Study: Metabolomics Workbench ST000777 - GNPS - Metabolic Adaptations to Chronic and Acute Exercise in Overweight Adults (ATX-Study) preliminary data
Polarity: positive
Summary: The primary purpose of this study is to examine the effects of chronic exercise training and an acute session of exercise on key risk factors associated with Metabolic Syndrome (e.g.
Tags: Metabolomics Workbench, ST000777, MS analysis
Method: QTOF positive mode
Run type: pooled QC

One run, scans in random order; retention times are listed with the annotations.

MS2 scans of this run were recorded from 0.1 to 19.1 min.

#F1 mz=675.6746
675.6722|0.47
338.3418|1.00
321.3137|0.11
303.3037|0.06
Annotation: The ion is C44H87N2O2+. Class: Fatty Acyls. Confidence 0.98. RT = 4.48 min.
Assigned peaks: 675.6722 precursor; 338.3418 C22H44NO+; 321.3137 C22H41O+; 303.3037 C22H39+

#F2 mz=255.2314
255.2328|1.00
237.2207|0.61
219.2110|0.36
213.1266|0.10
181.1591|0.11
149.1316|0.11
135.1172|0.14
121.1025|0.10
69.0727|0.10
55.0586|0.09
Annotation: The ion is C16H31O2+. Confidence 1.00. RT = 2.09 min.
Assigned peaks: 255.2328 precursor; 237.2207 C16H29O+ (H2O lost); 219.2110 C16H27+ (2 H2O lost); 181.1591 C12H21O+ (C4H10O lost); 135.1172 C10H15+

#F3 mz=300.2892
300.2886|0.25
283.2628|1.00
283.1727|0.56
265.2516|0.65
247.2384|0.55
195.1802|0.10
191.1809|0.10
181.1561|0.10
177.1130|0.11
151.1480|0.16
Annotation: The ion is C18H38NO2+. This ion alone may not settle the call. Confidence 0.90. RT = 3.03 min.
Assigned peaks: 300.2886 precursor; 283.2628 C18H35O2+ (NH3 lost); 265.2516 C18H33O+ (H2O + NH3 lost); 151.1480 C11H19+

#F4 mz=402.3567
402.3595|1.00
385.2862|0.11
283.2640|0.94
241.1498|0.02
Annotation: The ion is C23H48NO4+. Confidence 0.97. RT = 1.92 min.
Assigned peaks: 402.3595 precursor; 283.2640 C18H35O2+

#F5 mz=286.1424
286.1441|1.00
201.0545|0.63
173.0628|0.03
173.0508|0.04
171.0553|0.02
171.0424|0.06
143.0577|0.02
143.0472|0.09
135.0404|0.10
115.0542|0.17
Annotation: [M+H]+, C17H19NO3, O=C(C=CC=Cc1ccc2c(c1)OCO2)N1CCCCC1, Piperine [level 2]. Compound class: Alkaloids and derivatives. RT = 0.59 min.
Assigned peaks: 286.1441 precursor; 201.0545 C12H9O3+ (C5H11N lost); 115.0542 C9H7+

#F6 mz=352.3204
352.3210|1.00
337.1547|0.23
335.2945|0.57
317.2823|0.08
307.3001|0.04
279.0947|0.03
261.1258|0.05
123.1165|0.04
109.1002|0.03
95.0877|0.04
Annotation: The ion is C22H42NO2+. Confidence 0.95. RT = 2.06 min.
Assigned peaks: 352.3210 precursor; 335.2945 C22H39O2+ (NH3 lost); 317.2823 C22H37O+ (H2O + NH3 lost); 307.3001 C21H39O+ (CH3NO lost); 123.1165 C9H15+; 109.1002 C8H13+

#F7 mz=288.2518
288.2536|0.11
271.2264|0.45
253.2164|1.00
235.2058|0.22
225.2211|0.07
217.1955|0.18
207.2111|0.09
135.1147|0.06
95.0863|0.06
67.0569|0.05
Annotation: C16H34NO3+; most likely C16H30O3 as [M+NH4]+. No structure assigned. Confidence 0.95. RT = 0.72 min.
Assigned peaks: 288.2536 precursor; 271.2264 C16H31O3+ (NH3 lost); 253.2164 C16H29O2+ (H2O + NH3 lost); 235.2058 C16H27O+ (2 H2O + NH3 lost); 225.2211 C15H29O+ (CH5NO2 lost); 217.1955 C16H25+ (H9NO3 lost); 207.2111 C15H27+ (CH7NO3 lost); 95.0863 C7H11+

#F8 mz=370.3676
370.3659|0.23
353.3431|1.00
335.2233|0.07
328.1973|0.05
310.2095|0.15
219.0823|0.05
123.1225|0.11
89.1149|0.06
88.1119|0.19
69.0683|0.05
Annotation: The ion is C23H48NO2+. Confidence 0.94. RT = 2.70 min.
Assigned peaks: 370.3659 precursor; 353.3431 C23H45O2+ (NH3 lost); 88.1119 C5H14N+

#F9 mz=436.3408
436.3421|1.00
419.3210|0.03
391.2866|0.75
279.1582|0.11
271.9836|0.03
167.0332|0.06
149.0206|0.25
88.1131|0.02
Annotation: C26H46NO4+; most likely C26H42O4 as [M+NH4]+. No structure assigned. Class: Benzene and substituted derivatives. Confidence 0.94. RT = 3.39 min.
Assigned peaks: 436.3421 precursor; 391.2866 C24H39O4+ (C2H7N lost); 279.1582 C16H23O4+; 167.0332 C8H7O4+

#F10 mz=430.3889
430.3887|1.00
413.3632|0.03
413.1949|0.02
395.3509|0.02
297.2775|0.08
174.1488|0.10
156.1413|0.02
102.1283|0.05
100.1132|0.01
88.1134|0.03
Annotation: Precursor ion composition C25H52NO4+; no structure assigned. RT = 4.31 min.
Assigned peaks: 430.3887 precursor; 413.3632 C25H49O4+ (NH3 lost); 395.3509 C25H47O3+ (H2O + NH3 lost); 297.2775 C19H37O2+; 174.1488 C9H20NO2+

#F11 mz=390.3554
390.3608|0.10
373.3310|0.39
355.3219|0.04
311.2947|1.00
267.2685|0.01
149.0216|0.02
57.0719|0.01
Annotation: C22H48NO4+; most likely C22H44O4 as [M+NH4]+. No structure assigned. Class: Fatty Acyls. Confidence 0.99. RT = 4.13 min.
Chance of each structure for C22H44O4 [M+NH4]+: 2-(2-hydroxyethoxy)ethyl octadecanoate, CCCCCCCCCCCCCCCCCC(=O)OCCOCCO 49%; 2-(2-hydroxyethoxy)ethyl 16-methylheptadecanoate, CC(C)CCCCCCCCCCCCCCC(=O)OCCOCCO 4%; none of these 47%
Assigned peaks: 390.3608 precursor; 373.3310 C22H45O4+ (NH3 lost); 311.2947 C20H39O2+ (C2H9NO2 lost)

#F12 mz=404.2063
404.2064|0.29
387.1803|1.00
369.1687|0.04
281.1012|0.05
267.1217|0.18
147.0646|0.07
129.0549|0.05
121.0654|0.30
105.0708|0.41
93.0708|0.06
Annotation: C22H30NO6+; most likely C22H26O6 as [M+NH4]+. No structure assigned. Confidence 0.99. RT = 0.44 min.
Chance of each structure for C22H26O6 [M+NH4]+: Cc1ccc(C2OC3COC(c4ccc(C)cc4)OC3C(C(O)CO)O2)cc1 47%; Cc1cccc(C2OC3COC(c4cccc(C)c4)OC3C(C(O)CO)O2)c1 6%; Cc1ccccc1C1OC2COC(c3ccccc3C)OC2C(C(O)CO)O1 5%; Cc1ccc(C2OCC(C3OC(c4ccc(C)cc4)OC3C(O)CO)O2)cc1 4%; none of these 38%
Assigned peaks: 404.2064 precursor; 387.1803 C22H27O6+ (NH3 lost); 369.1687 C22H25O5+ (H2O + NH3 lost); 281.1012 C14H17O6+; 267.1217 C14H19O5+; 147.0646 C6H11O4+; 129.0549 C6H9O3+; 121.0654 C8H9O+; 105.0708 C8H9+; 93.0708 C7H9+

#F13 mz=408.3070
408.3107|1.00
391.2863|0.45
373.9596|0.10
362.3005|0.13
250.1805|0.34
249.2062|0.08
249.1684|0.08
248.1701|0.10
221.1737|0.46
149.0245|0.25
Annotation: The ion is C24H42NO4+. Class: Benzene and substituted derivatives. Confidence 0.99. RT = 2.99 min.
Assigned peaks: 408.3107 precursor; 391.2863 C24H39O4+ (NH3 lost); 250.1805 C15H24NO2+; 249.2062 C13H29O4+; 221.1737 C11H25O4+

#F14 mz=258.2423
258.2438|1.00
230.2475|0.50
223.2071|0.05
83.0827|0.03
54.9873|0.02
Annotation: The ion is C15H32NO2+. Confidence 0.98. RT = 1.32 min.
Assigned peaks: 258.2438 precursor; 230.2475 C14H32NO+ (CO lost)

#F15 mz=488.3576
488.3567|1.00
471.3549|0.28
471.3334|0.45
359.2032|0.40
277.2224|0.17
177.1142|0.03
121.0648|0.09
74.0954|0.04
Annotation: The ion is C26H50NO7+. Class: Benzene and substituted derivatives. Confidence 0.99. RT = 2.49 min.
Assigned peaks: 488.3567 precursor; 471.3334 C26H47O7+ (NH3 lost); 121.0648 C8H9O+
